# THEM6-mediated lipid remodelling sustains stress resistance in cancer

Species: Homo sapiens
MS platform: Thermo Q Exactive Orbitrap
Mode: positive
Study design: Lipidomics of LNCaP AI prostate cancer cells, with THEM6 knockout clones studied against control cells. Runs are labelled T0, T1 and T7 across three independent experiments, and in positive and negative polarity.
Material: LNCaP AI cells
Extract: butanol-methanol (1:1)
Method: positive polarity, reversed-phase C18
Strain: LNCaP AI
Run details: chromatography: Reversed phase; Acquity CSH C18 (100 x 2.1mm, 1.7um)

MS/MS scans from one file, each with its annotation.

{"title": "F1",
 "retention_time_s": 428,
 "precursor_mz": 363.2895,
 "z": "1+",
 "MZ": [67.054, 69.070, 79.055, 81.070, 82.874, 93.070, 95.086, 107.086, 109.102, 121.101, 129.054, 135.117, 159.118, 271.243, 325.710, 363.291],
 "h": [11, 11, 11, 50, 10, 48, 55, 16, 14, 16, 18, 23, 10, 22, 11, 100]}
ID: Best ion formula, uncertain: C23H39O3+.
Peaks: 363.291 precursor | 271.243 C20H31+ (C3H8O3 lost) | 159.118 C12H15+ | 135.117 C10H15+ | 129.054 C6H9O3+ | 121.101 C9H13+ | 109.102 C8H13+ | 107.086 C8H11+ | 95.086 C7H11+ | 93.070 C7H9+ | 81.070 C6H9+ | 79.055 C6H7+ | 69.070 C5H9+ | 67.054 C5H7+

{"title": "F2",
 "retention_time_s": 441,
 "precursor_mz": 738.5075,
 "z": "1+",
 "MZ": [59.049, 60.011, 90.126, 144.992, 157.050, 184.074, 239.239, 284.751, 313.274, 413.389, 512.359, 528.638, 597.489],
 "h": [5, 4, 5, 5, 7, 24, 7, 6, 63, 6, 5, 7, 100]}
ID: Ion formula C41H73NO8P+; adduct and structure open. Class: Glycerophospholipids.
Peaks: 597.489 C39H65O4+ | 313.274 C19H37O3+ | 184.074 C5H15NO4P+ | 157.050 C7H9O4+ | 59.049 C3H7O+

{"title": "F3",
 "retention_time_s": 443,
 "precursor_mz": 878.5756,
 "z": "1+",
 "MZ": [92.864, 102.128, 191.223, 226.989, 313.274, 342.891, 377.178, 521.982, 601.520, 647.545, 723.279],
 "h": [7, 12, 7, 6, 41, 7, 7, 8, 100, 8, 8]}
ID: Best ion formula, uncertain: C45H85NO13P+.
Peaks: 647.545 C37H75O8+ | 601.520 C39H69O4+ | 313.274 C19H37O3+

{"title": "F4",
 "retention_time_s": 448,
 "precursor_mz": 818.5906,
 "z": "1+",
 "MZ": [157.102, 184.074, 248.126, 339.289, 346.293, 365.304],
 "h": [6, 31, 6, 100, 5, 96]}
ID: Ion formula C44H85NO10P+; adduct and structure open. Class: Glycerophospholipids.
Peaks: 365.304 C23H41O3+ | 339.289 C21H39O3+ | 184.074 C5H15NO4P+

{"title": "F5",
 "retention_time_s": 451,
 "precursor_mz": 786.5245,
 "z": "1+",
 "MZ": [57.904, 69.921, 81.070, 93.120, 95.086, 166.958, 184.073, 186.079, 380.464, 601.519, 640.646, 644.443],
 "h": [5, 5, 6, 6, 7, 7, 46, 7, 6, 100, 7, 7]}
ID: C42H77NO10P+; most likely C42H76NO10P as [M+H]+. No structure assigned. Class: Glycerophospholipids.
Peaks: 601.519 C39H69O4+ | 184.073 C5H15NO4P+ | 95.086 C7H11+ | 81.070 C6H9+

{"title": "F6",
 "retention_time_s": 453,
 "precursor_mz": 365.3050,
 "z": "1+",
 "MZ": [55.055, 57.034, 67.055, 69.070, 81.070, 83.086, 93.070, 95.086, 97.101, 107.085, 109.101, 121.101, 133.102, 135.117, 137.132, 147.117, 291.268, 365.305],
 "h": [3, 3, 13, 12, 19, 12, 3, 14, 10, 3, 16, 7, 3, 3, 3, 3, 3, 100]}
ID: Ion formula C23H41O3+; adduct and structure open.
Peaks: 365.305 precursor | 291.268 C20H35O+ (C3H6O2 lost) | 147.117 C11H15+ | 137.132 C10H17+ | 135.117 C10H15+ | 133.102 C10H13+ | 121.101 C9H13+ | 109.101 C8H13+ | 107.085 C8H11+ | 97.101 C7H13+ | 95.086 C7H11+ | 93.070 C7H9+ | 83.086 C6H11+ | 81.070 C6H9+ | 69.070 C5H9+ | 67.055 C5H7+ | 57.034 C3H5O+ | 55.055 C4H7+

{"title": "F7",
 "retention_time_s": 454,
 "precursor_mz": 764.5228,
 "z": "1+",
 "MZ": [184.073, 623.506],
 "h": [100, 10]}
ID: Ion formula C43H75NO8P+; adduct and structure open. Class: Glycerophospholipids.
Peaks: 623.506 C41H67O4+ | 184.073 C5H15NO4P+

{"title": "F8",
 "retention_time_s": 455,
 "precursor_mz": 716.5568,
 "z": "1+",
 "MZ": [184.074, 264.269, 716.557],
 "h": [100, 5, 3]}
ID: [M+H]+ of PC O-32:2, C40H78NO7P.
Peaks: 716.557 precursor | 264.269 C18H34N+ | 184.074 C5H15NO4P+

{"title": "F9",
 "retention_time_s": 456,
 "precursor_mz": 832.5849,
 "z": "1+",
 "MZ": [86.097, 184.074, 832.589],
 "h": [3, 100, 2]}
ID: [M+H]+ of PC 40:7, C48H82NO8P.
Peaks: 832.589 precursor | 184.074 C5H15NO4P+

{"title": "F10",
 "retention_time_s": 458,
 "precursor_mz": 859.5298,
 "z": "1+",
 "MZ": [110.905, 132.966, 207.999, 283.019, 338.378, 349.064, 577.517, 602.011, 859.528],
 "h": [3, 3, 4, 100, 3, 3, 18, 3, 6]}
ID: [M+Na]+ of PI 34:1, C43H81O13P.
Peaks: 859.528 precursor | 577.517 C35H70NaO4+ | 283.019 C6H13NaO9P+

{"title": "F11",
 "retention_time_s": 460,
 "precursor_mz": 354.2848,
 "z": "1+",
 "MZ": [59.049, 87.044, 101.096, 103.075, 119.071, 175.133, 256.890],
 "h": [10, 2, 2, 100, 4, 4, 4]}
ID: C17H40NO6+; most likely C17H36O6 as [M+NH4]+. No structure assigned. Class: Organooxygen compounds.
Peaks: 103.075 C5H11O2+ | 59.049 C3H7O+
Candidates for C17H36O6 [M+NH4]+, with the chance of each: CCCCOCCOCCOCOCCOCCOCCCC (0.42) | other (0.58)

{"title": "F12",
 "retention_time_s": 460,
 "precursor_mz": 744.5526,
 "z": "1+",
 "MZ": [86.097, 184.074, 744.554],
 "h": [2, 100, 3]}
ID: C41H79NO8P+; most likely C41H78NO8P as [M+H]+. No structure assigned. Class: Glycerophospholipids.
Peaks: 744.554 precursor | 184.074 C5H15NO4P+

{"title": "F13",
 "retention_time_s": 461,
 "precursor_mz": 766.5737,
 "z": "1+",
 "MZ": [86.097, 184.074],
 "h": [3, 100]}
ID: Ion formula C44H81NO7P+; adduct and structure open. Class: Glycerophospholipids.
Peaks: 184.074 C5H15NO4P+

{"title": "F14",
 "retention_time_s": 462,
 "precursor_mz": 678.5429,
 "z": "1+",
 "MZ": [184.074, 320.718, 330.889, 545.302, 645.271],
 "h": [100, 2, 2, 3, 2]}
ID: [M+H]+ of PC O-29:0, C37H76NO7P (rule-based lipid annotation).
Peaks: 184.074 C5H15NO4P+

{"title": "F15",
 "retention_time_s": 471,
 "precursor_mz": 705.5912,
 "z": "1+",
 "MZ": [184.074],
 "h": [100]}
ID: [M+H]+ of SM 34:0;O2, C39H81N2O6P.
Peaks: 184.074 C5H15NO4P+

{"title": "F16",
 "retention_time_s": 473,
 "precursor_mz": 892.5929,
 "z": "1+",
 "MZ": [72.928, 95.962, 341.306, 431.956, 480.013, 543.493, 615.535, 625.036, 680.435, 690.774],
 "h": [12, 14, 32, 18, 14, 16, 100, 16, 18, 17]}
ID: PI 37:3, C46H83O13P, [M+NH4]+; phosphatidylinositol by its class-specific fragments.
Peaks: 680.435 C30H67NO13P+ | 615.535 C40H71O4+ | 341.306 C21H41O3+

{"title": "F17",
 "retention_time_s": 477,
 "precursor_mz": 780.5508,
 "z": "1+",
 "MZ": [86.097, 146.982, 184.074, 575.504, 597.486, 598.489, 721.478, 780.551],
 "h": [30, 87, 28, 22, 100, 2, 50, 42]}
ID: Ion formula C42H80NNaO8P+; adduct and structure open. Class: Glycerophospholipids.
Peaks: 780.551 precursor | 721.478 C39H71NaO8P+ (C3H9N lost) | 575.504 C37H67O4+ | 146.982 C2H5NaO4P+ | 86.097 C5H12N+

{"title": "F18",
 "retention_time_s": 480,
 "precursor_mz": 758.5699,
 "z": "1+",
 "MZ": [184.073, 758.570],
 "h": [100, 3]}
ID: [M+H]+ of PC 34:2, C42H80NO8P.
Peaks: 758.570 precursor | 184.073 C5H15NO4P+

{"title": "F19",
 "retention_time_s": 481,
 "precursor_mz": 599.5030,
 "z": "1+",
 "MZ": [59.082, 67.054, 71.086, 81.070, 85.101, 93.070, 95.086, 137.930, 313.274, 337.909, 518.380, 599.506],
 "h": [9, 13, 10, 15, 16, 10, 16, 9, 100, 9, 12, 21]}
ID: Ion formula C37H68NaO4+; adduct and structure open. Another ion of the same compound would help confirm this.
Peaks: 599.506 precursor | 313.274 C19H37O3+ | 95.086 C7H11+ | 93.070 C7H9+ | 85.101 C6H13+ | 81.070 C6H9+ | 71.086 C5H11+ | 67.054 C5H7+

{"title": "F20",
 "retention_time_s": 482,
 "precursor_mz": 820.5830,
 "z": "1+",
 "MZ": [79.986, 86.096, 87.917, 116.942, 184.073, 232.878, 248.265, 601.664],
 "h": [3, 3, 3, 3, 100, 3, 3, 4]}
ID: Level 4: C47H83NO8P+.
Peaks: 184.073 C5H15NO4P+

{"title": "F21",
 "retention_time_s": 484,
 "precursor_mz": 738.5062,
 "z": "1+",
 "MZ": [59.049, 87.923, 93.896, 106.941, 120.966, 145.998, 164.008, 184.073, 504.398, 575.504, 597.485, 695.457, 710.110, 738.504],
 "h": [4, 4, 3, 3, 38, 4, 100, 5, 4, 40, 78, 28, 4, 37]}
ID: C39H74NNaO8P+; most likely C39H74NO8P as [M+Na]+. No structure assigned. Class: Glycerophospholipids.
Peaks: 738.504 precursor | 597.485 C37H66NaO4+ | 575.504 C37H67O4+ | 164.008 C2H8NNaO4P+ | 145.998 C2H6NNaO3P+

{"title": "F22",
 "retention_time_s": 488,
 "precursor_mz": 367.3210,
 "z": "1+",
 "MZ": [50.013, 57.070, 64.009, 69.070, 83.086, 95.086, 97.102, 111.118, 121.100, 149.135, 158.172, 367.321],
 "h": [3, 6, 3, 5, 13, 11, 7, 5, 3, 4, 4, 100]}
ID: Ion formula C23H43O3+; adduct and structure open.
Peaks: 367.321 precursor | 111.118 C8H15+ | 97.102 C7H13+ | 95.086 C7H11+ | 83.086 C6H11+ | 69.070 C5H9+ | 57.070 C4H9+

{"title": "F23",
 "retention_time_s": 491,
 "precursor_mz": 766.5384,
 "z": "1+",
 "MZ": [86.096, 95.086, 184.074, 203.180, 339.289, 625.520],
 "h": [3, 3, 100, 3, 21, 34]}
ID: Ion formula C43H77NO8P+; adduct and structure open. Class: Glycerophospholipids.
Peaks: 625.520 C41H69O4+ | 339.289 C21H39O3+ | 184.074 C5H15NO4P+

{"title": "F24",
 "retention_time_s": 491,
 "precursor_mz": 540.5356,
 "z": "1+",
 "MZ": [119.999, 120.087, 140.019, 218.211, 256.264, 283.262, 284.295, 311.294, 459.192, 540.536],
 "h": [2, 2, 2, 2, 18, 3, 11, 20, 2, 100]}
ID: Ion formula C34H70NO3+; adduct and structure open.
Peaks: 540.536 precursor | 311.294 C20H39O2+ | 284.295 C18H38NO+ | 256.264 C16H34NO+

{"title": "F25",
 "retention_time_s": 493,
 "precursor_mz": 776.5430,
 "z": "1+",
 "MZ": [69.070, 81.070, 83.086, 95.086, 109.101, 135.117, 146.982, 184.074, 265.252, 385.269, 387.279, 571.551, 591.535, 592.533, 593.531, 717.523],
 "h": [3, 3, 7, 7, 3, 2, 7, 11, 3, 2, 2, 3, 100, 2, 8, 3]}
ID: C41H79NO10P+; most likely C41H78NO10P as [M+H]+. No structure assigned. Class: Glycerophospholipids.
Peaks: 591.535 C38H71O4+ | 184.074 C5H15NO4P+ | 95.086 C7H11+ | 83.086 C6H11+

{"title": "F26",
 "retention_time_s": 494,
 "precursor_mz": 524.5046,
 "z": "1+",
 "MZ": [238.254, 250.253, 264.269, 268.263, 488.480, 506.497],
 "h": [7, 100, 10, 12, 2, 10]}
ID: C33H66NO3+; most likely C33H65NO3 as [M+H]+. No structure assigned. Class: Sphingolipids.
Peaks: 264.269 C18H34N+ | 250.253 C17H32N+ | 238.254 C16H32N+

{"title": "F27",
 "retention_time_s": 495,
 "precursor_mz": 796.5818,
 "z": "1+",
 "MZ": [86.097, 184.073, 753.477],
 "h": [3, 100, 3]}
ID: C45H83NO8P+; most likely C45H82NO8P as [M+H]+. No structure assigned. Class: Glycerophospholipids.
Peaks: 184.073 C5H15NO4P+

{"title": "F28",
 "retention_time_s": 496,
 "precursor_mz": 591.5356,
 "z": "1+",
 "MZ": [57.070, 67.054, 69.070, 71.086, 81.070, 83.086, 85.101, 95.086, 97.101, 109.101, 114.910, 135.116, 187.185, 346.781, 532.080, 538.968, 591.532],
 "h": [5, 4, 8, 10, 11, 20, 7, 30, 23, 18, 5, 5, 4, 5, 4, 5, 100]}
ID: Ion formula C38H71O4+; adduct and structure open. Class: Glycerolipids. Possibly an in-source product of F25.
Peaks: 591.532 precursor | 135.116 C10H15+ | 109.101 C8H13+ | 97.101 C7H13+ | 95.086 C7H11+ | 85.101 C6H13+ | 83.086 C6H11+ | 81.070 C6H9+ | 71.086 C5H11+ | 69.070 C5H9+ | 67.054 C5H7+ | 57.070 C4H9+

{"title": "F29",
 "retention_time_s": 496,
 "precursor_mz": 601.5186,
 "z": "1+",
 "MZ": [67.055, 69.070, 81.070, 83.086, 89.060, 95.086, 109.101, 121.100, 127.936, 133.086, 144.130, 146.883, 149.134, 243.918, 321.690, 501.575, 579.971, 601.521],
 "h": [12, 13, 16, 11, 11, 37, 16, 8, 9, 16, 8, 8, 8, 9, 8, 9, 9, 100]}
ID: Ion formula C37H70NaO4+; adduct and structure open. Another ion of the same compound would help confirm this.
Peaks: 601.521 precursor | 109.101 C8H13+ | 95.086 C7H11+ | 83.086 C6H11+ | 81.070 C6H9+ | 69.070 C5H9+ | 67.055 C5H7+
